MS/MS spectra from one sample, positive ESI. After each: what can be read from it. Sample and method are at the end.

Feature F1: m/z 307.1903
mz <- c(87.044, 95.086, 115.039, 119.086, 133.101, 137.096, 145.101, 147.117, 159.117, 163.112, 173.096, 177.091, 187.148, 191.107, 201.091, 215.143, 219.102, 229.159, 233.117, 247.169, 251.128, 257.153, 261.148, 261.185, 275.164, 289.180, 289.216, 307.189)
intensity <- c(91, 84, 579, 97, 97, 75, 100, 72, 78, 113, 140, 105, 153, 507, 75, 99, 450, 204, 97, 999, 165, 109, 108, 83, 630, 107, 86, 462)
label <- c("C4H7O2+", "C7H11+", "C5H7O3+", "C9H11+", "C10H13+", "C9H13O+", "C11H13+", "C11H15+", "C12H15+", "C11H15O+", "C12H13O+", "C11H13O2+", "C14H19+", "C12H15O2+", NA, "C15H19O+", "C13H15O3+", "C16H21O+", "C14H17O3+", "C16H23O2+", "C14H19O4+", "C17H21O2+", "C16H21O3+", "C17H25O2+", "C17H23O3+", "C18H25O3+", NA, "precursor")
ID: Ion formula C18H27O4+; adduct and structure open. (p = 1.00). Elutes at 5.7 min.

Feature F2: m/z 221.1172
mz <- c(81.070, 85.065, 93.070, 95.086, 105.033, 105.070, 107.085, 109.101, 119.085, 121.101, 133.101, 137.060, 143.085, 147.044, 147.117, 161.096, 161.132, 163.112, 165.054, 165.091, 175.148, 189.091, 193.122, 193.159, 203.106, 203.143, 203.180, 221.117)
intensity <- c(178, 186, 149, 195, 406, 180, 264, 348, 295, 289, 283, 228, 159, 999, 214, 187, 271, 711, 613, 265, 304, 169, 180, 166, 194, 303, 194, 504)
label <- c("C6H9+", "C5H9O+", "C7H9+", "C7H11+", "C7H5O+", "C8H9+", "C8H11+", "C8H13+", "C9H11+", "C9H13+", "C10H13+", "C8H9O2+", "C11H11+", "C9H7O2+", "C11H15+", "C11H13O+", NA, "C11H15O+", "C9H9O3+", "C10H13O2+", NA, "C12H13O2+", "C12H17O2+", NA, "C13H15O2+", NA, NA, "precursor")
ID: Ion formula C13H17O3+; adduct and structure open. (p = 1.00). Elutes at 5.7 min.

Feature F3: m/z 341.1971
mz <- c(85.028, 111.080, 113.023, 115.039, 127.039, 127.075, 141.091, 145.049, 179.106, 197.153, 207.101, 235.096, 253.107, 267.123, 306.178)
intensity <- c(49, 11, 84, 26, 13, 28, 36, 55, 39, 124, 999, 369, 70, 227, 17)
label <- c("C4H5O2+", NA, "C5H5O3+", NA, NA, NA, NA, "C6H9O4+", NA, "C12H21O2+", "C12H15O3+", NA, "C13H17O5+", "C14H19O5+", NA)
ID: Likely formula C18H28O6 ([M+H]+, ion C18H29O6+). (p = 0.90). Elutes at 5.8 min.

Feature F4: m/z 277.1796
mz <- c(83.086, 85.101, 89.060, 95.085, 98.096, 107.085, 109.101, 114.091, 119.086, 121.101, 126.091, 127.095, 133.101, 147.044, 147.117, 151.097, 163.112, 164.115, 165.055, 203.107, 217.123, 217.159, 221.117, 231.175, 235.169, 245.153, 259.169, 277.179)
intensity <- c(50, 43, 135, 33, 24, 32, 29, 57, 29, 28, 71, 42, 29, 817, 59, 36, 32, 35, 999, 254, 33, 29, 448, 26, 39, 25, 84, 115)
label <- c("C6H11+", "C6H13+", NA, NA, NA, NA, NA, NA, NA, NA, NA, NA, NA, "C9H7O2+", "C11H15+", NA, NA, NA, "C9H9O3+", "C13H15O2+", NA, NA, "C13H17O3+", NA, NA, NA, "C17H23O2+", "precursor")
ID: Ion formula C17H25O3+; adduct and structure open. (p = 1.00). Elutes at 5.8 min.

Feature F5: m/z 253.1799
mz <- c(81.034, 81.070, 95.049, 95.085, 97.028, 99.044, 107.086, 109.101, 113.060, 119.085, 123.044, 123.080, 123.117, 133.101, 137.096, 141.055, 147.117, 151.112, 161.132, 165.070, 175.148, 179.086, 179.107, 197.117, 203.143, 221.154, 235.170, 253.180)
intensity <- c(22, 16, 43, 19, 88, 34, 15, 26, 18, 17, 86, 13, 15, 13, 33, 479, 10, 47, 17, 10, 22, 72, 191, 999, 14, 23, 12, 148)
label <- c(NA, NA, "C6H7O+", NA, "C5H5O2+", NA, NA, NA, NA, NA, "C7H7O2+", NA, NA, NA, NA, "C7H9O3+", NA, "C10H15O+", NA, NA, NA, NA, "C11H15O2+", "C11H17O3+", NA, NA, NA, "precursor")
ID: Likely formula C15H24O3 ([M+H]+, ion C15H25O3+). (p = 0.93). Elutes at 5.8 min.
Ranked candidates for C15H24O3 [M+H]+: 0.09 5,7-ditert-butyl-8-oxabicyclo[3.2.1]octane-3,6-dione, CC(C)(C)C1C(=O)C2(C(C)(C)C)CC(=O)CC1O2; 0.04 CC(C)(C)CC(=O)C=CC=CC(=O)OC(C)(C)C (in silico); 0.87 not listed

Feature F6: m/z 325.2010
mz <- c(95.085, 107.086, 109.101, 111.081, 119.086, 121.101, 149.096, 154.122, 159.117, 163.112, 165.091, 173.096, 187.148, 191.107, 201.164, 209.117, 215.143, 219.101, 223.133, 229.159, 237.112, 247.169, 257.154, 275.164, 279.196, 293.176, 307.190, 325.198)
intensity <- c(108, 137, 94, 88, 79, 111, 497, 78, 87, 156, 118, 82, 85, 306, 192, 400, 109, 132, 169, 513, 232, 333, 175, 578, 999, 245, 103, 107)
label <- c("C7H11+", "C8H11+", "C8H13+", "C7H11O+", "C9H11+", "C9H13+", "C10H13O+", NA, "C12H15+", "C11H15O+", "C10H13O2+", "C12H13O+", "C14H19+", "C12H15O2+", "C15H21+", "C12H17O3+", "C15H19O+", NA, "C13H19O3+", "C16H21O+", "C13H17O4+", "C16H23O2+", "C17H21O2+", "C17H23O3+", "C17H27O3+", "C17H25O4+", "C18H27O4+", "precursor")
ID: Ion formula C18H29O5+; adduct and structure open. (p = 1.00). Elutes at 5.8 min.

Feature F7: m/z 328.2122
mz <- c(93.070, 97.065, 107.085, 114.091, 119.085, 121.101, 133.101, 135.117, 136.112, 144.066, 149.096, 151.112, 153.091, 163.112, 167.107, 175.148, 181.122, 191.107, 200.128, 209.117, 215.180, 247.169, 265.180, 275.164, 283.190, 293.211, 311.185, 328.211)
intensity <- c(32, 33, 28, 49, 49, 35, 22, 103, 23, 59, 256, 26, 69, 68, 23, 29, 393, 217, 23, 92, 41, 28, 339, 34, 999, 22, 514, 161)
label <- c(NA, NA, NA, NA, "C9H11+", NA, NA, "C10H15+", NA, NA, "C10H13O+", NA, "C9H13O2+", "C11H15O+", NA, NA, "C11H17O2+", NA, NA, "C12H17O3+", "C16H23+", NA, "C16H25O3+", NA, "C16H27O4+", NA, "C17H27O5+", "precursor")
ID: Likely formula C17H26O5 ([M+NH4]+, ion C17H30NO5+). (p = 0.92). Elutes at 5.8 min.

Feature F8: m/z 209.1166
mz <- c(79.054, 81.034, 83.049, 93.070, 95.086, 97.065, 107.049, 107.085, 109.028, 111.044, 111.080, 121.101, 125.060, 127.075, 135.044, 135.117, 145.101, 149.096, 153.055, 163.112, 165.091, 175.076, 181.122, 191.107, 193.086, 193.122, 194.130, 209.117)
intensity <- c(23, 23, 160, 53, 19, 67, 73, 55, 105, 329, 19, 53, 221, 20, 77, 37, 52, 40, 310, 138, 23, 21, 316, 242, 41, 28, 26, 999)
label <- c("C6H7+", "C5H5O+", "C5H7O+", "C7H9+", "C7H11+", "C6H9O+", "C7H7O+", "C8H11+", "C6H5O2+", "C6H7O2+", "C7H11O+", "C9H13+", "C7H9O2+", "C7H11O2+", "C8H7O2+", "C10H15+", "C11H13+", "C10H13O+", "C8H9O3+", "C11H15O+", "C10H13O2+", "C11H11O2+", "C11H17O2+", "C12H15O2+", "C11H13O3+", NA, NA, "precursor")
ID: Ion formula C12H17O3+; adduct and structure open. (p = 1.00). Elutes at 5.8 min.

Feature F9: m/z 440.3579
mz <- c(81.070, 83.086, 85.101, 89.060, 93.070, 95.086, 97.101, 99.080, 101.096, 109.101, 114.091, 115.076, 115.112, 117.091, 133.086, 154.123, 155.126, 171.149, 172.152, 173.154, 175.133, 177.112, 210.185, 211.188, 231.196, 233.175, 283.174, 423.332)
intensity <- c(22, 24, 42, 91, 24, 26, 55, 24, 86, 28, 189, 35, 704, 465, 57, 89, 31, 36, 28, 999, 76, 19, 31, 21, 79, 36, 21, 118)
label <- c(NA, NA, "C6H13+", "C4H9O2+", NA, NA, "C7H13+", NA, "C6H13O+", NA, NA, NA, "C7H15O+", "C6H13O2+", "C6H13O3+", "C9H16NO+", NA, NA, NA, "C10H21O2+", "C9H19O3+", NA, NA, NA, "C13H27O3+", NA, NA, "C22H47O7+")
ID: Likely formula C22H46O7 ([M+NH4]+, ion C22H50NO7+). Class: Organooxygen compounds. (p = 0.97). Elutes at 5.9 min.
Ranked candidates for C22H46O7 [M+NH4]+: 0.24 CCCCOCC(C)OCC(C)OCC(C)OCC(C)OCC(C)OCC(C)O; 0.07 CCCCOC(C)COC(C)COC(C)COC(C)COC(C)COC(C)CO; 0.69 not listed

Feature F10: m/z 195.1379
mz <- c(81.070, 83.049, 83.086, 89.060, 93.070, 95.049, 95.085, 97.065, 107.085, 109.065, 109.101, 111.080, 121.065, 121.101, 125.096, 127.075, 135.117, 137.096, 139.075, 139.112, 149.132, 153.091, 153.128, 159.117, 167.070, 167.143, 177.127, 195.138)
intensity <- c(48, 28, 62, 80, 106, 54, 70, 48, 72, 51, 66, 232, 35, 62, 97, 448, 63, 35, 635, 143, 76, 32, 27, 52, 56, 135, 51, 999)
label <- c("C6H9+", "C5H7O+", "C6H11+", NA, "C7H9+", "C6H7O+", "C7H11+", "C6H9O+", "C8H11+", "C7H9O+", "C8H13+", "C7H11O+", "C8H9O+", "C9H13+", "C8H13O+", "C7H11O2+", "C10H15+", "C9H13O+", "C8H11O2+", "C9H15O+", "C11H17+", "C9H13O2+", "C10H17O+", "C12H15+", NA, "C11H19O+", "C12H17O+", "precursor")
ID: Ion formula C12H19O2+; adduct and structure open. (p = 1.00). Elutes at 5.9 min.

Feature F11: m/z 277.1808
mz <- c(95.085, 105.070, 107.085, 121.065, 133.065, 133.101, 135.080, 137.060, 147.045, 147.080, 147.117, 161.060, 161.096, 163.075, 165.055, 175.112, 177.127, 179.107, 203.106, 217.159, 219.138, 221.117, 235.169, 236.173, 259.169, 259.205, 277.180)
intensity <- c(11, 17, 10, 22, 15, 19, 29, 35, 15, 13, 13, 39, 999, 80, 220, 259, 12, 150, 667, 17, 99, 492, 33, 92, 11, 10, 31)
label <- c(NA, NA, NA, NA, NA, NA, NA, NA, NA, NA, NA, NA, "C11H13O+", "C10H11O2+", "C9H9O3+", "C12H15O+", NA, "C11H15O2+", "C13H15O2+", NA, "C14H19O2+", "C13H17O3+", NA, NA, NA, NA, "precursor")
ID: Ion formula C17H25O3+; adduct and structure open. (p = 1.00). Elutes at 5.9 min.
Ranked candidates for C17H24O3 [M+H]+: 0.10 CC(C)(C)C1=CC(=CC(=O)CO)C=C(C(C)(C)C)C1=O; 0.90 not listed

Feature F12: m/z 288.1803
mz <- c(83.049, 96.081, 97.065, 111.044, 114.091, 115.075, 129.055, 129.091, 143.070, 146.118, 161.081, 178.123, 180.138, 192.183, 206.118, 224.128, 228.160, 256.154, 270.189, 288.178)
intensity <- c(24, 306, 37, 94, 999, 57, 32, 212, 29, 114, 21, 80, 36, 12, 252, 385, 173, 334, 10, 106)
label <- c(NA, "C6H10N+", NA, "C6H7O2+", "C6H12NO+", "C6H11O2+", NA, "C7H13O2+", NA, "C7H16NO2+", NA, "C11H16NO+", NA, NA, "C12H16NO2+", "C12H18NO3+", "C12H22NO3+", "C13H22NO4+", NA, "precursor")
ID: Likely formula C14H25NO5 ([M+H]+, ion C14H26NO5+). Class: Fatty Acyls. (p = 1.00). Elutes at 6.0 min.
Ranked candidates for C14H25NO5 [M+H]+: 0.10 COC(=O)CCCCCNC(=O)CCCCCC(=O)O (in silico); 0.05 COC(=O)CCCCCNC(=O)CCCCC(=O)OC (in silico); 0.85 not listed

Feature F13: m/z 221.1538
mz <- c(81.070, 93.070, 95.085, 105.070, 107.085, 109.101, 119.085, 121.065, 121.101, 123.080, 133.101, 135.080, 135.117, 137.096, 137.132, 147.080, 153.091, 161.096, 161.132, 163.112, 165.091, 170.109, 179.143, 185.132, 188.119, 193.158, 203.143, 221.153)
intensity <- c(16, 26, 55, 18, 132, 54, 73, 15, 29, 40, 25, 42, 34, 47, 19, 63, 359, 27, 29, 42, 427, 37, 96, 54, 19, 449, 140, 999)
label <- c(NA, "C7H9+", "C7H11+", "C8H9+", "C8H11+", "C8H13+", "C9H11+", NA, "C9H13+", "C8H11O+", "C10H13+", "C9H11O+", "C10H15+", "C9H13O+", "C10H17+", "C10H11O+", "C9H13O2+", "C11H13O+", "C12H17+", "C11H15O+", "C10H13O2+", NA, "C12H19O+", "C14H17+", NA, "C13H21O+", "C14H19O+", "precursor")
ID: Ion formula C14H21O2+; adduct and structure open. (p = 1.00). Elutes at 6.0 min.

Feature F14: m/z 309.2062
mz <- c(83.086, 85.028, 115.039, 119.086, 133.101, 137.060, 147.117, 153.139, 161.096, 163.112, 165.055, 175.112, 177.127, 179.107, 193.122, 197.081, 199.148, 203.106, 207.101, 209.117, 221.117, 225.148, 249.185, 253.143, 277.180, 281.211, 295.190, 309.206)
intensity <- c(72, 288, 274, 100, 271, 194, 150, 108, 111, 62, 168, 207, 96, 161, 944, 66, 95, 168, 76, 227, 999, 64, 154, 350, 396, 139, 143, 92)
label <- c("C6H11+", "C4H5O2+", "C5H7O3+", "C9H11+", "C10H13+", "C8H9O2+", "C11H15+", NA, "C11H13O+", "C11H15O+", "C9H9O3+", "C12H15O+", "C12H17O+", "C11H15O2+", "C12H17O2+", "C10H13O4+", "C15H19+", NA, "C12H15O3+", "C12H17O3+", "C13H17O3+", "C13H21O3+", "C16H25O2+", "C14H21O4+", "C17H25O3+", "C17H29O3+", "C17H27O4+", "precursor")
ID: Ion formula C18H29O4+; adduct and structure open. (p = 0.99). Elutes at 6.0 min.

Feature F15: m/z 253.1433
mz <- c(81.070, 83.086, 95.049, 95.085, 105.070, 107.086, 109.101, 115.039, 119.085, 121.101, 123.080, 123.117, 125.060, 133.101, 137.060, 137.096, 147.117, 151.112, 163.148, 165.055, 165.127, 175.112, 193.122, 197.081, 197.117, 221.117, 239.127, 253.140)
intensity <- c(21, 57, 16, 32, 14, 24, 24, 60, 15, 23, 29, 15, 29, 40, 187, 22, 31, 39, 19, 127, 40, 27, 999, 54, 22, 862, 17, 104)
label <- c(NA, "C6H11+", NA, NA, NA, NA, NA, "C5H7O3+", NA, NA, NA, NA, NA, "C10H13+", "C8H9O2+", NA, NA, NA, NA, "C9H9O3+", NA, NA, "C12H17O2+", "C10H13O4+", NA, "C13H17O3+", NA, NA)
ID: Likely formula C14H20O4 ([M+H]+, ion C14H21O4+). (p = 0.98). Elutes at 6.0 min.
Ranked candidates for C14H20O4 [M+H]+: 0.09 COC(=O)CCC(=O)C1=C(C)C(=O)CCC1(C)C (in silico); 0.07 COC(=O)C1(C)CC2C(=O)CC1(C)C(=O)C2(C)C; 0.84 not listed

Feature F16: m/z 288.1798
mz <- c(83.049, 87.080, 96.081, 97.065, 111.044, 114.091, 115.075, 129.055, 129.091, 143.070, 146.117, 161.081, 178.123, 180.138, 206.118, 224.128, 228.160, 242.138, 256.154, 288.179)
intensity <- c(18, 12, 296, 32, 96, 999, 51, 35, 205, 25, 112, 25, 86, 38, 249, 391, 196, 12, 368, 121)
label <- c(NA, NA, "C6H10N+", NA, "C6H7O2+", "C6H12NO+", "C6H11O2+", NA, "C7H13O2+", NA, "C7H16NO2+", NA, "C11H16NO+", NA, "C12H16NO2+", "C12H18NO3+", "C12H22NO3+", NA, "C13H22NO4+", "precursor")
ID: Likely formula C14H25NO5 ([M+H]+, ion C14H26NO5+). Class: Fatty Acyls. (p = 1.00). Elutes at 6.1 min.
Ranked candidates for C14H25NO5 [M+H]+: 0.10 COC(=O)CCCCCNC(=O)CCCCCC(=O)O (in silico); 0.05 COC(=O)CCCCCNC(=O)CCCCC(=O)OC (in silico); 0.85 not listed

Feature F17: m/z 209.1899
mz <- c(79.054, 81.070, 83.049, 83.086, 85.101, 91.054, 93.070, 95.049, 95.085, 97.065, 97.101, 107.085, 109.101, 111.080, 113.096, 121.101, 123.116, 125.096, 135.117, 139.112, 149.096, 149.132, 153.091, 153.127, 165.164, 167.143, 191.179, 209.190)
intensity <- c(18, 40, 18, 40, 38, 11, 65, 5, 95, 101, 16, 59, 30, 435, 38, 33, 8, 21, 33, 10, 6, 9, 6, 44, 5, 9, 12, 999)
label <- c("C6H7+", "C6H9+", "C5H7O+", "C6H11+", "C6H13+", NA, "C7H9+", NA, "C7H11+", "C6H9O+", NA, "C8H11+", "C8H13+", "C7H11O+", "C7H13O+", "C9H13+", NA, "C8H13O+", "C10H15+", NA, NA, NA, NA, "C10H17O+", NA, NA, NA, "precursor")
ID: Ion formula C14H25O+; adduct and structure open. (p = 1.00). Elutes at 6.2 min.

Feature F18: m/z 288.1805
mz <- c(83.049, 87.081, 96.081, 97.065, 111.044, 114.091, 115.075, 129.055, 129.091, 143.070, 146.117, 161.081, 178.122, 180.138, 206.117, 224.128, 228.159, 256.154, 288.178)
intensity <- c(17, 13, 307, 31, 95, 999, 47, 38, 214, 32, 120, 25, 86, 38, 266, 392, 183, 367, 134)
label <- c(NA, NA, "C6H10N+", NA, "C6H7O2+", "C6H12NO+", "C6H11O2+", NA, "C7H13O2+", NA, "C7H16NO2+", NA, "C11H16NO+", NA, "C12H16NO2+", "C12H18NO3+", "C12H22NO3+", "C13H22NO4+", "precursor")
ID: Likely formula C14H25NO5 ([M+H]+, ion C14H26NO5+). Class: Fatty Acyls. (p = 1.00). Elutes at 6.2 min.
Ranked candidates for C14H25NO5 [M+H]+: 0.10 COC(=O)CCCCCNC(=O)CCCCCC(=O)O (in silico); 0.05 COC(=O)CCCCCNC(=O)CCCCC(=O)OC (in silico); 0.85 not listed

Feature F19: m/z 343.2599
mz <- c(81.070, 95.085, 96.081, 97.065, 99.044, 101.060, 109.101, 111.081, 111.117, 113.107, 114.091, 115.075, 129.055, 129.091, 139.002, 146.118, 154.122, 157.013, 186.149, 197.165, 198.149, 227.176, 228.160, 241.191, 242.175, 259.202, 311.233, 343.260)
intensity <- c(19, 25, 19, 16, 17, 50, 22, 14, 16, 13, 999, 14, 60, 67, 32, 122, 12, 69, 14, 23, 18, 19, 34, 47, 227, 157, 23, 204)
label <- c(NA, NA, NA, NA, NA, "C5H9O2+", NA, NA, NA, NA, "C6H12NO+", NA, "C6H9O3+", "C7H13O2+", NA, "C7H16NO2+", NA, NA, NA, NA, NA, NA, NA, "C13H25N2O2+", "C13H24NO3+", "C13H27N2O3+", NA, "precursor")
ID: Likely formula C18H34N2O4 ([M+H]+, ion C18H35N2O4+). Class: Fatty Acyls. (p = 0.98). Elutes at 6.2 min.

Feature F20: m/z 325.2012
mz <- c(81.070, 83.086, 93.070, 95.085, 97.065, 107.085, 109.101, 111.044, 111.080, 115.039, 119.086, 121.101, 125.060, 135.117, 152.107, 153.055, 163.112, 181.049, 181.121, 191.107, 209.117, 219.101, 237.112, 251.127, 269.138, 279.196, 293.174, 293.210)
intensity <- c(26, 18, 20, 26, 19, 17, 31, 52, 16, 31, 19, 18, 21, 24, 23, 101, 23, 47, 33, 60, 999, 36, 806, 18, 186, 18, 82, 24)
label <- c(NA, NA, NA, NA, NA, NA, NA, "C6H7O2+", NA, NA, NA, NA, NA, NA, NA, "C8H9O3+", NA, "C9H9O4+", NA, "C12H15O2+", "C12H17O3+", NA, "C13H17O4+", NA, "C14H21O5+", NA, "C17H25O4+", NA)
ID: Best ion formula, uncertain: C18H29O5+. (p = 0.84). Elutes at 6.2 min.

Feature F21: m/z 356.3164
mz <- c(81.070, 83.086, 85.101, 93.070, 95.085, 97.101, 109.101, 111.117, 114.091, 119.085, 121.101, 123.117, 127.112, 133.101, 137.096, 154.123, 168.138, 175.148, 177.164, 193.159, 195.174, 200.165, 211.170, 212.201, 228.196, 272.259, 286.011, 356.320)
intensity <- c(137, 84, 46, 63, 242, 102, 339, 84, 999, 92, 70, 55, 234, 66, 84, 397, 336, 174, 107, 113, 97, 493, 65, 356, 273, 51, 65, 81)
label <- c("C6H9+", "C6H11+", "C6H13+", "C7H9+", "C7H11+", "C7H13+", "C8H13+", "C8H15+", "C6H12NO+", "C9H11+", "C9H13+", "C9H15+", "C8H15O+", "C10H13+", "C9H13O+", "C9H16NO+", "C10H18NO+", "C13H19+", "C13H21+", "C13H21O+", "C13H23O+", "C11H22NO2+", "C13H23O2+", "C13H26NO+", "C13H26NO2+", "C16H34NO2+", NA, NA)
ID: Likely formula C21H41NO3 ([M+H]+, ion C21H42NO3+). (p = 0.87). Elutes at 6.3 min.
Ranked candidates for C21H41NO3 [M+H]+: 0.12 CCCCCCCCCCCCCCC(=O)NCCCCCC(=O)O (in silico); 0.06 13-(octanoylamino)tridecanoic acid, CCCCCCCC(=O)NCCCCCCCCCCCCC(=O)O; 0.06 N-Palmitoyl valine, CCCCCCCCCCCCCCCC(=O)NC(C(=O)O)C(C)C; 0.76 not listed

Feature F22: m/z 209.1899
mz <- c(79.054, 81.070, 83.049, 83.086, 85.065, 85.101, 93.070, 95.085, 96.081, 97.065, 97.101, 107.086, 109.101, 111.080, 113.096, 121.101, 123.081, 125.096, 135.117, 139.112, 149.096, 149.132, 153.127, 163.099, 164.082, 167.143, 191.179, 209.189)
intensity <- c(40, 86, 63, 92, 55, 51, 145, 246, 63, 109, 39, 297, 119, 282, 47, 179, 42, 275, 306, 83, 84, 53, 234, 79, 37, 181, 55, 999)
label <- c("C6H7+", "C6H9+", "C5H7O+", "C6H11+", "C5H9O+", "C6H13+", "C7H9+", "C7H11+", NA, "C6H9O+", "C7H13+", "C8H11+", "C8H13+", "C7H11O+", "C7H13O+", "C9H13+", "C8H11O+", "C8H13O+", "C10H15+", "C9H15O+", NA, "C11H17+", "C10H17O+", NA, NA, "C11H19O+", "C14H23+", "precursor")
ID: Ion formula C14H25O+; adduct and structure open. (p = 1.00). Elutes at 6.3 min.

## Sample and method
Source given for the study: environmental samples
Mass spectrometer: Q Exactive
Study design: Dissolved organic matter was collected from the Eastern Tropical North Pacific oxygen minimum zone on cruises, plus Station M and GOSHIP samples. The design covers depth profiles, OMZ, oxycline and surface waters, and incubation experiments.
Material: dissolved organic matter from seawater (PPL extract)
Extract: solid phase extraction (PPL), methanol
Method: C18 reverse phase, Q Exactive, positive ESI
Study: Lab ETNP 2017 and 2018
